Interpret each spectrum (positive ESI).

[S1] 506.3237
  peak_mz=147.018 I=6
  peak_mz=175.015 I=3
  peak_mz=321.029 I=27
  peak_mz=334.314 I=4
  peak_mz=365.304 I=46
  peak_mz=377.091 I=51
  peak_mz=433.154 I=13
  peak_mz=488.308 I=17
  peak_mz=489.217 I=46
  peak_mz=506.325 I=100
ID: Fragment formulas: 365.304 C23H41O3+, 175.015 C6H8O4P+. Fragments are those of a lysophosphatidylethanolamine. Mass fits LPE 20:2, C25H48NO7P, as [M+H]+. tR 132 s.

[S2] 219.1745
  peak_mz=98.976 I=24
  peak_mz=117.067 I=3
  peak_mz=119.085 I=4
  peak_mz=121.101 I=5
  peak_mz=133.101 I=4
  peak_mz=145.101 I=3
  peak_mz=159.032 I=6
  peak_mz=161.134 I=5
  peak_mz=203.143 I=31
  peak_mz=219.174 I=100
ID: Assigned ions: 203.143 C14H19O+, 133.101 C10H13+, 121.101 C9H13+. The ion is C15H23O+. tR 151 s.
Possible structures for C15H24O2 [M+H-H2O]+ (probability): 3,5-Di-tert-butyl-4-hydroxybenzyl alcohol, CC(C)(C)c1cc(CO)cc(C(C)(C)C)c1O: 30%; other: 70%

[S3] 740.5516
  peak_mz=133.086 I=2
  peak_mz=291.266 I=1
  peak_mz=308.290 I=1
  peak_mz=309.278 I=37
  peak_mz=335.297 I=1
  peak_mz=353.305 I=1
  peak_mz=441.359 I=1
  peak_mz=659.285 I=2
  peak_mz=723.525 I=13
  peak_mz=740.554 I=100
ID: Fragment formulas: 723.525 C38H75O12+, 309.278 C20H37O2+, 133.086 C6H13O3+. Likely formula C38H74O12 ([M+NH4]+, ion C38H78NO12+). tR 173 s.
Possible structures for C38H74O12 [M+NH4]+ (probability): CCCCCCCCC=CCCCCCCCC(=O)OCCOCCOCCOCCOCCOCCOCCOCCOCCOCCO (in silico): 22%; other: 78%

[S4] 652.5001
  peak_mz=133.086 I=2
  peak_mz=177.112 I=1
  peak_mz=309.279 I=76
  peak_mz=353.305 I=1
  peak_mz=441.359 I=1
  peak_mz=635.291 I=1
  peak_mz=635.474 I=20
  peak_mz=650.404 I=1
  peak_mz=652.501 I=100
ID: Fragments: 635.474 C34H67O10+, 309.279 C20H37O2+. Likely formula C34H66O10 ([M+NH4]+, ion C34H70NO10+). tR 176 s.
Possible structures for C34H66O10 [M+NH4]+ (probability): CCCCCCCCC=CCCCCCCCC(=O)OCCOCCOCCOCCOCCOCCOCCOCCO: 46%; other: 54%

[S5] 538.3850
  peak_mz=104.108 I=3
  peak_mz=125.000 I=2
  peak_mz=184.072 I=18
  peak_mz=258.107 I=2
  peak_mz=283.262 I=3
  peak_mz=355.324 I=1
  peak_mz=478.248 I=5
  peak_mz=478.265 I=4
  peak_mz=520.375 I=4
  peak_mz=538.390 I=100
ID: Assigned ions: 520.375 C27H55NO6P+, 184.072 C5H15NO4P+, 104.108 C5H14NO+. lysophosphatidylcholine; LPC 19:0; C27H56NO7P; [M+H]+. tR 178 s.

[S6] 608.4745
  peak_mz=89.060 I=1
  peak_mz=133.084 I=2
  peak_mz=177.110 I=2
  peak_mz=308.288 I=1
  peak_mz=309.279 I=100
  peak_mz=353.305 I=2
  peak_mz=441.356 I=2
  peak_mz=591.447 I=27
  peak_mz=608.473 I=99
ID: Assigned ions: 591.447 C32H63O9+, 309.279 C20H37O2+. Likely formula C32H62O9 ([M+NH4]+, ion C32H66NO9+). Class: Fatty Acyls. tR 181 s.
Possible structures for C32H62O9 [M+NH4]+ (probability): CCCCCCCCC=CCCCCCCCC(=O)OCCOCCOCCOCCOCCOCCOCCO (in silico): 16%; other: 84%

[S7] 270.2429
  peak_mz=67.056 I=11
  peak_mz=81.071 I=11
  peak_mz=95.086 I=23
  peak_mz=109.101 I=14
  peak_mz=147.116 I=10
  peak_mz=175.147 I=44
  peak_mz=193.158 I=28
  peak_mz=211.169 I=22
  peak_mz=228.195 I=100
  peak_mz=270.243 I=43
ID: Fragment formulas: 228.195 C13H26NO2+, 193.158 C13H21O+, 175.147 C13H19+, 95.086 C7H11+. The ion is C16H32NO2+. tR 182 s.

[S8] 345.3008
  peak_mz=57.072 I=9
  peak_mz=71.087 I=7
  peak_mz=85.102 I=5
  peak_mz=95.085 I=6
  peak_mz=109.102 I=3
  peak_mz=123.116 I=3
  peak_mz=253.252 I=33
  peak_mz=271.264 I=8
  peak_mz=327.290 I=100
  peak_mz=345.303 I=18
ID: Assigned ions: 327.290 C20H39O3+, 271.264 C17H35O2+, 253.252 C17H33O+. The ion is C20H41O4+. Class: Glycerolipids. tR 187 s.

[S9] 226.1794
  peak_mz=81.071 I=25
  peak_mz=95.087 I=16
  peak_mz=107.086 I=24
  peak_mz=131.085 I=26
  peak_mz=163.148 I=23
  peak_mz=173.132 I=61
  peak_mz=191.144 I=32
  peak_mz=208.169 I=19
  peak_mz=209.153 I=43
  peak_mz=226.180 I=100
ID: Peaks explained: 209.153 C13H21O2+, 191.144 C13H19O+, 173.132 C13H17+, 163.148 C12H19+, 131.085 C10H11+, 107.086 C8H11+. The ion is C13H24NO2+. tR 198 s.

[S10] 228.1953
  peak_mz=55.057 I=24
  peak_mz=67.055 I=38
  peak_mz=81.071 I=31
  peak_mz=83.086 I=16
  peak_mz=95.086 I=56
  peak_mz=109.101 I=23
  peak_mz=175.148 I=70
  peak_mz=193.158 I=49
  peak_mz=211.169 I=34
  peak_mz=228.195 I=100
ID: The ion is C13H26NO2+. Class: Fatty Acyls. tR 198 s.

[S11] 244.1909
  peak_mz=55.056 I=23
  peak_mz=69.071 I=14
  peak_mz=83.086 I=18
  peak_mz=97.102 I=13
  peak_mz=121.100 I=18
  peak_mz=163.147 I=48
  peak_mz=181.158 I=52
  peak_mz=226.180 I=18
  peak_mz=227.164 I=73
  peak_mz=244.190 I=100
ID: Main product ions: 227.164 C13H23O3+, 226.180 C13H24NO2+, 181.158 C12H21O+. The ion is C13H26NO3+. Class: Fatty Acyls. tR 198 s.
Possible structures for C13H25NO3 [M+H]+ (probability): 13-amino-13-oxotridecanoic acid, NC(=O)CCCCCCCCCCCC(=O)O (in silico): 11%; other: 89%

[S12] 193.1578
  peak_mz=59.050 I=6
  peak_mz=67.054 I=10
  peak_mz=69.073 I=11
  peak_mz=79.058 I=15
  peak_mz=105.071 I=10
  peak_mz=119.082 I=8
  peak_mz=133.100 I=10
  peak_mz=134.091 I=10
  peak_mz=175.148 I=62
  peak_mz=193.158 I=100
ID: The ion is C13H21O+. Possibly formed in the source. tR 200 s.

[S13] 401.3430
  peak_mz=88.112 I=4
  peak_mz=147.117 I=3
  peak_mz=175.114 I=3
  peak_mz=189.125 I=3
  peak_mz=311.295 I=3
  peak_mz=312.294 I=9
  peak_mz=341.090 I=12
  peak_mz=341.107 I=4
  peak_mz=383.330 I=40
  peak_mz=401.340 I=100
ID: Fragment formulas: 383.330 C27H43O+, 311.295 C20H39O2+, 147.117 C11H15+. Likely formula C27H44O2 ([M+H]+, ion C27H45O2+). Class: Steroids and steroid derivatives. tR 211 s.
Possible structures (probability): alfacalcidol, C=C1C(=CC=C2CCCC3(C)C2CCC3C(C)CCCC(C)C)CC(O)CC1O as [M+H]+: 27%; 7-Dehydrocholesterol 5,6-oxide, CC(C)CCCC(C)C1CCC2C3=CC4OC45CC(O)CCC5(C)C3CCC21C as [M+H]+: 9%; cholesta-5,7-dien-3beta,25-diol, CC(CCCC(C)(C)O)C1CCC2C3=CC=C4CC(O)CCC4(C)C3CCC21C as [M+H]+: 8%; 7-Oxocholesterol, CC(C)CCCC(C)C1CCC2C3C(=O)C=C4CC(O)CCC4(C)C3CCC12C as [M+H]+: 6%; cholestan-6-oxo-3,5-diol (LMST01010126), CC(C)CCCC(C)C1CCC2C3CC(=O)C4(O)CC(O)CCC4(C)C3CCC12C as [M+H-H2O]+: 3%; other: 47%

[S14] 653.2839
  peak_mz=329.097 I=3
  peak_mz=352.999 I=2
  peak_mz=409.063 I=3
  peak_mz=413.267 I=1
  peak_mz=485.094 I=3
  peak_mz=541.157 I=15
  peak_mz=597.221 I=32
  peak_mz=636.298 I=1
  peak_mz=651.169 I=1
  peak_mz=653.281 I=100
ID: Fragment formulas: 597.221 C32H32F3N2O6+, 541.157 C28H24F3N2O6+, 485.094 C24H16F3N2O6+. Best formula C36H39F3N2O6 as [M+H]+; not identified further. tR 225 s.

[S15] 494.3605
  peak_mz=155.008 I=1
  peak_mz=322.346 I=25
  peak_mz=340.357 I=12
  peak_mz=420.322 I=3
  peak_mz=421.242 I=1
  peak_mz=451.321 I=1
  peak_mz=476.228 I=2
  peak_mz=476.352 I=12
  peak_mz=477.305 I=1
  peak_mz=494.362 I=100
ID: Lipid LPE O-20:1 (C25H52NO6P, [M+H]+); chains and positions are not fixed. tR 232 s.

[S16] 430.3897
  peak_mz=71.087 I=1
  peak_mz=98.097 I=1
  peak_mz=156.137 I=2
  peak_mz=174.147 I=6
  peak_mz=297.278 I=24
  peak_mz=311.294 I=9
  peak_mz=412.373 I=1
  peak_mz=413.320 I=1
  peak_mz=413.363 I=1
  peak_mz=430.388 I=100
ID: Fragments: 413.363 C25H49O4+, 311.294 C20H39O2+, 297.278 C19H37O2+, 156.137 C9H18NO+. The ion is C25H52NO4+. Class: Fatty Acyls. tR 242 s.

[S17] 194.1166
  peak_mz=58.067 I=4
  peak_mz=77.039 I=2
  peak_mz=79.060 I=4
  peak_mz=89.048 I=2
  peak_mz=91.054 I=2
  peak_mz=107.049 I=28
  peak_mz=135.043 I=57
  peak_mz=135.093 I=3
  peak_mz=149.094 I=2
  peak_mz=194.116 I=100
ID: Fragment formulas: 135.043 C8H7O2+, 107.049 C7H7O+, 91.054 C7H7+. The ion is C11H16NO2+. tR 260 s.
Possible structures (probability): (4-carboxyphenyl)methyl-trimethylazanium, C[N+](C)(C)Cc1ccc(C(=O)O)cc1 as [M]+: 14%; 2-phenyl-2-(trimethylazaniumyl)acetate, C[N+](C)(C)C(C(=O)[O-])c1ccccc1 as [M+H]+: 3%; C[N+](C)(C)CC(=O)c1ccc(O)cc1 as [M]+ (in silico): 3%; other: 80%

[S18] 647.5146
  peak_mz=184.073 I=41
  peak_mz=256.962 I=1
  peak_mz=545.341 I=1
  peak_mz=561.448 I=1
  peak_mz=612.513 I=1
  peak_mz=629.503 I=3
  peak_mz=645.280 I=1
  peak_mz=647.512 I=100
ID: Assigned ions: 629.503 C35H70N2O5P+, 184.073 C5H15NO4P+. Fragments are those of a sphingomyelin. Mass fits SM 30:1;O2, C35H71N2O6P, as [M+H]+. Only the total of carbons and double bonds is known. tR 267 s.

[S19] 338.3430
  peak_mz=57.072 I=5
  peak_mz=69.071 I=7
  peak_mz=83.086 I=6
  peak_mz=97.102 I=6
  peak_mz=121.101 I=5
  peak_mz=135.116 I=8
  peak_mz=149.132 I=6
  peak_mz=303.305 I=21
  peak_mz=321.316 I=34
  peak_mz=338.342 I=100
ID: Fragment formulas: 321.316 C22H41O+, 303.305 C22H39+. The ion is C22H44NO+. Class: Fatty Acyls. tR 272 s.

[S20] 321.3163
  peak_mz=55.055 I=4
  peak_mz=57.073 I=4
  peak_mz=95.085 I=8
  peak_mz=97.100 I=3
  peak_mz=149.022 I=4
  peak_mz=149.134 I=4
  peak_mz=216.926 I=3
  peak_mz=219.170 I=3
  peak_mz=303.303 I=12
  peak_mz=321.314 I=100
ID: Peaks explained: 303.303 C22H39+, 97.100 C7H13+, 95.085 C7H11+, 55.055 C4H7+. The ion is C22H41O+. tR 273 s.

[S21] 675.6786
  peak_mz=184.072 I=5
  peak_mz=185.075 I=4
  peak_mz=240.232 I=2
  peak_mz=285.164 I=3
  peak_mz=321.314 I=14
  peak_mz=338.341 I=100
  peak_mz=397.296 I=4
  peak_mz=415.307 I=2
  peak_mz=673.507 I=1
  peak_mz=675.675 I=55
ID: Fragments: 338.341 C22H44NO+, 321.314 C22H41O+. The ion is C44H87N2O2+. tR 274 s.

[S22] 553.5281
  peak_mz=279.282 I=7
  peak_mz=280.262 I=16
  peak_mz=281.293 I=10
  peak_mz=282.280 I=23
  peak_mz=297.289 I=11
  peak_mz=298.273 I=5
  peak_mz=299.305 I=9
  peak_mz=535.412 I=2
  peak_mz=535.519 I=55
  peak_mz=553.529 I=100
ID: Main product ions: 535.519 C34H67N2O2+, 299.305 C18H39N2O+, 298.273 C18H36NO2+, 297.289 C18H37N2O+, 282.280 C18H36NO+, 280.262 C18H34NO+. Likely formula C34H68N2O3 ([M+H]+, ion C34H69N2O3+). Class: Fatty Acyls. tR 280 s.
Possible structures for C34H68N2O3 [M+H]+ (probability): CCCCCCCCCCCCCCCC(=O)NCCNC(=O)CCCCCCCCCCCCCCCO (in silico): 13%; CCCCCCCCCCCCCCCC(=O)NCCNC(=O)CC(O)CCCCCCCCCCCCC (in silico): 4%; other: 83%

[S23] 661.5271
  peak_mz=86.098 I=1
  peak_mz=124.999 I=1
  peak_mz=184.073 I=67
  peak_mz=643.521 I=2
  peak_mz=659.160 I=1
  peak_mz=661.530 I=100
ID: SM 31:1;O2, C36H73N2O6P, [M+H]+; sphingomyelin by its class-specific fragments. tR 286 s.

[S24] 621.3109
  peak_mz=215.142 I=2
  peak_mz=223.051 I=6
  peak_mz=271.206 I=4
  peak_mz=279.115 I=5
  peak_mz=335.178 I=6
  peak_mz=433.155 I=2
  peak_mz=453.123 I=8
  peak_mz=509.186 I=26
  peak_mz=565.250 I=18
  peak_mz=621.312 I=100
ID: Peaks explained: 565.250 C29H43O7P2+, 509.186 C25H35O7P2+, 453.123 C21H27O7P2+. Likely formula C33H50O7P2 ([M+H]+, ion C33H51O7P2+). Class: Benzene and substituted derivatives. tR 292 s.
Possible structures for C33H50O7P2 [M+H]+ (probability): CC(C)(C)c1ccc(OP2OCC3(CO2)COP(=O)(Oc2ccc(C(C)(C)C)cc2C(C)(C)C)OC3)c(C(C)(C)C)c1: 30%; CC(C)(C)c1ccc(OP2(=O)OCC3(CO2)COP(=O)(c2ccc(C(C)(C)C)cc2C(C)(C)C)OC3)c(C(C)(C)C)c1 (in silico): 4%; other: 66%

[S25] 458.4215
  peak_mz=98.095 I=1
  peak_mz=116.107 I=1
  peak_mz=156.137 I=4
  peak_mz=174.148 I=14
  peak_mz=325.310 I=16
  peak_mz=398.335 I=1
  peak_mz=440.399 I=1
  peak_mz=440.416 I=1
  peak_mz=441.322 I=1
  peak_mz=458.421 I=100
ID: Fragment formulas: 325.310 C21H41O2+, 174.148 C9H20NO2+, 156.137 C9H18NO+. Likely formula C27H55NO4 ([M+H]+, ion C27H56NO4+). Class: Fatty Acyls. tR 300 s.
Possible structures for C27H55NO4 [M+H]+ (probability): CCCCCCCCCCCCCCCCCC(=O)OC(C)CN(CC(C)O)CC(C)O (in silico): 10%; other: 90%

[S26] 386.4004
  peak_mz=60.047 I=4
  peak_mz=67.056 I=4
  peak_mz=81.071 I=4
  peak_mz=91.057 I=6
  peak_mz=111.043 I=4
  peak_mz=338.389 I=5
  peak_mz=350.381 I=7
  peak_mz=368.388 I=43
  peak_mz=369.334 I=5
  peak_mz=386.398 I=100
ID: Likely formula C24H51NO2 ([M+H]+, ion C24H52NO2+). tR 306 s.

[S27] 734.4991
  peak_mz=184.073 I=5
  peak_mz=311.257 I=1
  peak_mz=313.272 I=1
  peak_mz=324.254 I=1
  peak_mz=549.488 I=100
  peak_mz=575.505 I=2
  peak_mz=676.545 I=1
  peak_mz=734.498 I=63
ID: Fragments are those of a phosphatidylserine. Mass fits PS 32:1, C38H72NO10P, as [M+H]+. tR 310 s.

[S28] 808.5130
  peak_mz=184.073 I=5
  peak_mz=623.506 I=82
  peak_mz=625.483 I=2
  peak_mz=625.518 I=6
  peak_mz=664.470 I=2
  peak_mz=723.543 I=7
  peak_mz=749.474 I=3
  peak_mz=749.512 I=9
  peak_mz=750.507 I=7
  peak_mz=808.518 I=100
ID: Main product ions: 750.507 C42H73NO8P+, 749.512 C43H74O8P+. Level 3: PS 38:6 | C44H74NO10P | [M+H]+. tR 316 s.

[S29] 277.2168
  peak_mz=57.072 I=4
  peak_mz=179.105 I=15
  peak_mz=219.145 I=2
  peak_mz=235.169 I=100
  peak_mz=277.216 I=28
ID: Assigned ions: 235.169 C15H23O2+, 179.105 C11H15O2+. Likely formula C18H28O2 ([M+H]+, ion C18H29O2+). tR 316 s.

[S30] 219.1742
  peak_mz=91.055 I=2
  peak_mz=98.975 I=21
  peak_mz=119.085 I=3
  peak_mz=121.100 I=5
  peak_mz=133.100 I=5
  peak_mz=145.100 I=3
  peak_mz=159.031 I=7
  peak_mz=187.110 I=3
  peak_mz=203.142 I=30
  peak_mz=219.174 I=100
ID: Fragments: 203.142 C14H19O+, 145.100 C11H13+, 121.100 C9H13+, 119.085 C9H11+. The ion is C15H23O+. tR 319 s.
Possible structures for C15H24O2 [M+H-H2O]+ (probability): 3,5-Di-tert-butyl-4-hydroxybenzyl alcohol, CC(C)(C)c1cc(CO)cc(C(C)(C)C)c1O: 30%; other: 70%

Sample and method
Method: QTOF positive mode
Run type: pooled QC
Data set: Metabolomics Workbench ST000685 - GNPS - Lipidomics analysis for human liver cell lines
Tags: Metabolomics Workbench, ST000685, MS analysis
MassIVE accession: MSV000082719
